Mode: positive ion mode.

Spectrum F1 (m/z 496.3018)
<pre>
52.034 44
107.865 44
110.068 52
114.093 46
118.064 45 [C8H8N+]
125.003 56
125.095 92 [C8H13O+]
129.104 68
145.079 44
156.075 188
159.091 58
167.052 48
168.103 45
169.129 66
180.101 182 [C10H14NO2+]
180.168 46
184.073 999 [C5H15NO4P+]
185.070 46
186.087 45
216.067 44
221.006 50
266.022 47
267.974 50
292.139 48
300.126 46
320.127 57
328.190 45
343.173 47
345.127 50
381.158 45
426.100 44
433.157 70
435.203 50
459.127 70
494.164 45
496.307 63 [C23H47NO8P+ precursor]
</pre>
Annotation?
Likely formula C23H46NO8P ([M+H]+, ion C23H47NO8P+). (p = 0.92). It comes off at 5.3 min.

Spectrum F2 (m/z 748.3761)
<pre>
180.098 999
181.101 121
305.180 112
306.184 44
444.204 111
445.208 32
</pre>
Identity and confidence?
Unknown. It comes off at 5.4 min.

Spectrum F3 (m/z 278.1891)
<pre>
98.994 66
110.068 73
110.093 67
115.051 85
128.096 67
129.072 71
137.018 96
141.067 88
142.085 73
143.077 74
149.022 131
153.105 75
156.093 74
158.096 68 [C11H12N+]
158.113 67
159.104 70
172.111 90 [C12H14N+]
186.127 186 [C13H16N+ (C7H8 lost)]
187.125 75
193.098 65
195.100 90
199.057 76
200.145 118
201.152 186
204.106 73
219.100 116
224.058 66
233.756 79
234.127 999 [C17H16N+ (C3H8 lost)]
235.129 141
236.832 67
238.162 68
249.149 642 [C18H19N+•]
250.154 136
262.156 68 [C19H20N+ (CH4 lost)]
278.190 879 [C20H24N+ precursor]
</pre>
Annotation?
Ion formula C20H24N+; adduct and structure open. (p = 0.99). It comes off at 5.5 min.

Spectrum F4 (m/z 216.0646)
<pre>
51.929 57
60.025 63
90.908 65
91.055 55
91.873 57
97.989 51
101.951 54
104.051 69
105.071 57
105.996 51
115.007 84
115.053 382 [C9H7+]
121.024 70
125.035 71
127.049 76
133.922 52
134.079 56
140.049 77 [C10H6N+ (C2H4O3 lost)]
141.058 619 [C10H7N+•]
142.065 539 [C10H8N+ (C2H2O3 lost)]
143.069 171
144.054 66
149.953 55
153.019 58
153.053 53
154.068 98
155.060 52
164.095 76
169.050 75
170.059 999 [C11H8NO+ (CH2O2 lost)]
171.062 119
172.950 72
175.029 64
198.053 518 [C12H8NO2+ (H2O lost)]
199.057 146
209.039 60
</pre>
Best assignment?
Likely formula C12H9NO3 ([M+H]+, ion C12H10NO3+). (p = 0.97). It comes off at 6.0 min.

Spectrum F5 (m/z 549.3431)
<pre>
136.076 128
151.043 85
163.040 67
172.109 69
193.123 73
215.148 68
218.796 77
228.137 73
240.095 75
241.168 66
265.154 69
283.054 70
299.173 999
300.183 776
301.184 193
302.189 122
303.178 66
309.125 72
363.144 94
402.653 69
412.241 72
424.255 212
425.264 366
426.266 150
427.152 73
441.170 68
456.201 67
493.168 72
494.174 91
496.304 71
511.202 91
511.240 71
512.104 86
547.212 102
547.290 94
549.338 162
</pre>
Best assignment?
Unknown. It comes off at 6.1 min.

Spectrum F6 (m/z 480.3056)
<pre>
98.986 83
104.108 176 [C5H14NO+]
123.084 84
135.061 110
147.042 83
166.091 111
183.113 83 [C7H20O3P+]
184.072 999 [C5H15NO4P+]
185.089 84
186.078 82
187.088 83
189.097 98
196.065 84
206.078 83
227.211 89
239.000 84
242.151 83 [C9H25NO4P+]
246.070 111
271.019 86
276.253 88 [C15H34NO3+]
285.125 83
297.223 82
313.155 120
314.093 86
324.035 97
328.746 82
338.092 86
346.088 89
352.885 82
368.097 91
375.132 83
376.080 83
383.136 108
443.236 215
464.273 83 [C22H43NO7P+ (CH4 lost)]
468.136 87
</pre>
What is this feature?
lysophosphatidylcholine; LPC 15:1; C23H46NO7P; [M+H]+. It comes off at 6.1 min.

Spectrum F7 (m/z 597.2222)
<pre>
107.047 44
121.064 342
122.067 60
123.044 52
133.029 93
135.043 138 [C8H7O2+]
136.049 110
137.059 39
147.044 61
151.037 67 [C8H7O3+]
161.024 119
163.038 559 [C9H7O3+]
164.043 45
164.070 139
178.047 54 [C7H7F3NO+]
179.056 48
187.037 187 [C11H7O3+]
188.042 67
251.072 67
261.055 53
269.079 53
279.066 250
295.063 46
297.075 999
297.114 49
298.076 196
298.106 97
300.123 190
323.055 73 [C18H11O6+]
345.175 43
434.159 522
435.164 156
436.159 41
460.135 49
580.139 39
597.219 114 [C32H32F3N2O6+ precursor]
</pre>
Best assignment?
Ion C32H32F3N2O6+; neutral C32H31F3N2O6, RDBE 17; structure open. It comes off at 6.2 min.

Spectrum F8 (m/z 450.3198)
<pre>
109.102 153 [C8H13+]
119.085 160 [C9H11+]
121.098 288
133.101 200 [C10H13+]
135.118 331
145.102 223 [C11H13+]
147.117 221 [C11H15+]
149.130 176
158.081 231 [C7H12NO3+]
159.116 224 [C12H15+]
161.133 449 [C12H17+]
175.149 260
177.125 349
187.146 207
189.129 197
199.164 171
200.127 187 [C10H18NO3+]
201.162 582 [C15H21+]
202.164 162
203.142 180 [C14H19O+]
211.148 300 [C16H19+]
215.178 453 [C16H23+]
217.189 175
229.159 300 [C16H21O+]
229.191 213
252.158 185 [C14H22NO3+]
255.210 257 [C19H27+]
264.156 148
321.257 547 [C24H33+]
322.262 281 [C24H34+•]
339.266 999 [C24H35O+]
339.347 151
340.271 217
414.301 988 [C26H40NO3+ (2 H2O lost)]
415.304 444
416.301 149
</pre>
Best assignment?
Glycoursodeoxycholic acid, CC(CCC(=O)NCC(=O)O)C1CCC2C3C(O)CC4CC(O)CCC4(C)C3CCC12C or a close isomer (C26H43NO5, [M+H]+). Class: Steroids and steroid derivatives. (p = 0.96). It comes off at 7.3 min.
Chance of each structure for C26H43NO5 [M+H]+: Glycoursodeoxycholic acid, CC(CCC(=O)NCC(=O)O)C1CCC2C3C(O)CC4CC(O)CCC4(C)C3CCC12C 0.40 | glycodeoxycholic acid, CC(CCC(=O)NCC(=O)O)C1CCC2C3CCC4CC(O)CCC4(C)C3CC(O)C12C 0.03 | something else 0.57

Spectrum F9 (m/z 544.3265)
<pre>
107.086 83 [C8H11+]
136.040 72 [C7H6NO2+]
145.101 76 [C11H13+]
154.049 102 [C7H8NO3+]
157.101 146 [C12H13+]
159.117 129 [C12H15+]
161.131 94 [C12H17+]
162.112 103 [C7H16NO3+]
180.023 97
185.131 152 [C14H17+]
187.145 79
192.064 74 [C10H10NO3+]
199.148 246 [C15H19+]
209.130 122 [C16H17+]
210.134 81 [C8H20NO5+]
213.163 140 [C16H21+]
218.081 201 [C12H12NO3+]
225.162 115 [C17H21+]
227.142 349 [C16H19O+]
227.178 131 [C17H23+]
229.155 75
236.091 539 [C12H14NO4+]
241.157 88 [C17H21O+]
241.192 74
276.121 123 [C15H18NO4+]
295.241 114 [C22H31+]
319.240 419 [C24H31+]
320.245 112
337.252 823 [C24H33O+]
338.257 210
380.184 93
490.294 999 [C31H40NO4+ (3 H2O lost)]
491.294 519
508.299 88
510.092 172
528.109 77
</pre>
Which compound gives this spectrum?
Likely formula C31H45NO7 ([M+H]+, ion C31H46NO7+). Class: Steroids and steroid derivatives. (p = 0.97). It comes off at 7.5 min.
Chance of each structure for C31H45NO7 [M+H]+: CC(CCC(=O)Nc1ccc(O)c(C(=O)O)c1)C1CCC2C3C(O)CC4CC(O)CCC4(C)C3CC(O)C12C (in silico) 0.19 | something else 0.81

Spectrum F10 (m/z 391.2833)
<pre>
131.086 130
133.100 132
145.100 999 [C11H13+]
146.105 147
147.117 557 [C11H15+]
148.120 155
149.132 216 [C11H17+]
157.100 121 [C12H13+]
159.116 354 [C12H15+]
161.133 249 [C12H17+]
171.117 147 [C13H15+]
173.129 260
187.147 240 [C14H19+]
193.121 132
197.131 131 [C15H17+]
199.147 459 [C15H19+]
201.163 160 [C15H21+]
209.131 122 [C16H17+]
211.147 240 [C16H19+]
213.163 440 [C16H21+]
215.179 282 [C16H23+]
227.141 172
229.159 137 [C16H21O+]
245.151 156 [C16H21O2+]
307.240 249
309.259 942 [C23H33+ (CH6O4 lost)]
310.263 192
325.253 634
326.256 330
335.238 125
337.252 288 [C24H33O+ (3 H2O lost)]
353.247 187
355.262 529 [C24H35O2+ (2 H2O lost)]
356.268 172
371.261 151
373.274 165
</pre>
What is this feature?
Tentative: 12-Ketolithocholic acid (C24H38O4, [M+H]+), CC(CCC(=O)O)C1CCC2C3CCC4CC(O)CCC4(C)C3CC(=O)C12C, or a close isomer. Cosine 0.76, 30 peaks. It comes off at 8.0 min.

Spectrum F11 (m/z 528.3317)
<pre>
119.085 145 [C9H11+]
121.101 210 [C9H13+]
133.101 154 [C10H13+]
135.116 154 [C10H15+]
136.039 120 [C7H6NO2+]
145.100 132 [C11H13+]
147.116 246 [C11H15+]
149.131 231 [C11H17+]
154.049 167 [C7H8NO3+]
159.116 167 [C12H15+]
161.132 225 [C12H17+]
175.148 152 [C13H19+]
177.126 169 [C12H17O+]
185.132 135 [C14H17+]
187.147 148 [C14H19+]
189.127 126 [C13H17O+]
189.163 115 [C14H21+]
201.163 169 [C15H21+]
203.142 132 [C14H19O+]
203.178 115 [C15H23+]
211.148 184 [C16H19+]
215.179 264 [C16H23+]
218.081 277 [C12H12NO3+]
225.162 136 [C17H21+]
229.159 215 [C16H21O+]
229.194 167 [C17H25+]
236.091 539 [C12H14NO4+]
243.172 138 [C17H23O+]
243.211 118 [C18H27+]
321.257 323 [C24H33+]
322.258 117
339.267 584 [C24H35O+]
340.271 190
382.201 115 [C23H28NO4+]
492.311 999 [C31H42NO4+ (2 H2O lost)]
493.312 300
</pre>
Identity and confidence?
Ion formula C31H46NO6+; adduct and structure open. Class: Steroids and steroid derivatives. (p = 0.98). It comes off at 8.2 min.

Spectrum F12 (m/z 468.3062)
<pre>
104.107 166 [C5H14NO+]
105.113 26
109.914 22
116.066 32
125.000 98 [C2H6O4P+]
137.095 27
155.098 23
157.100 26
162.019 21
163.078 23
166.061 22
171.162 25
184.073 999 [C5H15NO4P+]
185.075 65
192.105 21
200.057 24
202.188 30
222.958 22
229.075 21
239.163 24
258.111 25
275.133 26
285.239 86 [C17H33O3+]
296.007 23
348.073 24
352.123 24
352.149 24
416.276 24
420.708 27
431.103 21
449.260 22
449.320 24
450.302 59
451.295 25
454.729 22
468.307 151 [C22H47NO7P+ precursor]
</pre>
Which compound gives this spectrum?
Fragments are those of a lysophosphatidylcholine. Mass fits LPC 14:0, C22H46NO7P, as [M+H]+. Branching and the place of the chain on the backbone are not determined. It comes off at 8.2 min.

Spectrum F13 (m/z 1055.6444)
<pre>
236.088 24
321.253 31
339.264 101
340.269 25
492.305 999
493.307 320
494.309 83
510.314 371 [C38H40N+]
511.317 136
512.319 29
528.326 337
529.331 118
530.329 34
</pre>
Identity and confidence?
Ion formula C62H91N2O12+; adduct and structure open. (p = 0.92). It comes off at 8.7 min.

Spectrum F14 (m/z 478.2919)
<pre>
72.977 67
91.053 89 [C7H7+]
95.086 52 [C7H11+]
109.099 73
120.090 63
123.115 103
133.102 132 [C10H13+]
142.025 59 [C2H9NO4P+]
145.108 52
147.081 64 [C10H11O+]
147.113 56
150.136 55
161.968 50
165.089 83 [C10H13O2+]
173.128 51
175.114 56
189.089 52
191.109 50
202.176 58
204.185 53
216.066 85 [C12H10NO3+]
218.058 61
245.235 94
247.150 55
267.190 71
306.278 273 [C20H36NO+]
307.288 106
308.290 52
319.264 84 [C21H35O2+]
337.271 999 [C21H37O3+]
338.276 262
339.273 70
451.179 64
464.234 59
475.282 59
475.311 57
</pre>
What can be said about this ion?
Fragments are those of a lysophosphatidylethanolamine. Mass fits LPE 18:2, C23H44NO7P, as [M+H]+. It comes off at 8.8 min.

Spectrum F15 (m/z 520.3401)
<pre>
104.107 171 [C5H14NO+]
124.999 67 [C2H6O4P+]
166.062 23
184.073 999 [C5H15NO4P+]
185.076 59
258.110 25
337.272 27
502.327 42 [C26H49NO6P+ (H2O lost)]
520.339 127 [C26H51NO7P+ precursor]
</pre>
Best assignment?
Lipid: LPC 18:2 (C26H50NO7P, [M+H]+). It comes off at 8.8 min.

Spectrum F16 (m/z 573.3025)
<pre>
98.984 25
155.010 251 [C3H8O5P+]
173.020 57 [C3H10O6P+]
239.239 69
261.034 33
313.273 999 [C19H37O3+]
314.276 200
315.279 28
317.068 38
335.074 42 [C9H20O11P+]
393.242 21
401.289 24
</pre>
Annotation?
[M+H]+ of LPI 16:0, C25H49O12P. (p = 0.97). It comes off at 8.9 min.

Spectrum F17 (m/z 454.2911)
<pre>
95.087 183
98.984 229 [H4O4P+]
100.047 68
105.069 86 [C8H9+]
107.082 97
109.107 75
123.115 117
133.100 100 [C10H13+]
136.037 107
149.098 74
149.139 77
154.045 73
155.011 146
155.070 87 [C8H11O3+]
173.021 136 [C3H10O6P+]
173.135 73
175.146 106 [C13H19+]
189.122 69
191.145 77
198.050 84 [C5H13NO5P+]
199.147 139 [C15H19+]
203.183 79
204.916 78
221.190 77 [C15H25O+]
227.181 77
233.139 78
257.114 73 [C9H22O6P+]
275.259 70 [C16H35O3+]
282.277 276 [C18H36NO+]
289.099 74
294.164 70
313.272 999 [C19H37O3+]
314.277 304
315.276 142
339.178 97
452.303 72
</pre>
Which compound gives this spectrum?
lysophosphatidylethanolamine; LPE 16:0; C21H44NO7P; [M+H]+. The spectrum gives chain length, not branching or attachment site. It comes off at 9.0 min.

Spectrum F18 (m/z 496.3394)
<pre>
104.107 223 [C5H14NO+]
124.999 60 [C2H6O4P+]
184.073 999 [C5H15NO4P+]
185.076 77
258.108 27
313.271 59 [C19H37O3+]
478.328 53 [C24H49NO6P+ (H2O lost)]
496.339 136 [C24H51NO7P+ precursor]
</pre>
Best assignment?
[M+H]+ of LPC 16:0, C24H50NO7P (rule-based lipid annotation). It comes off at 9.1 min.

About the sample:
Organism: Homo sapiens
Mass spectrometer: maXis
Preparation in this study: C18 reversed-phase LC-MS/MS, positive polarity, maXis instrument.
Run details: material: stool; clinical group: inflammatory bowel disease; method: C18 LC-MS/MS, positive mode, maXis
Data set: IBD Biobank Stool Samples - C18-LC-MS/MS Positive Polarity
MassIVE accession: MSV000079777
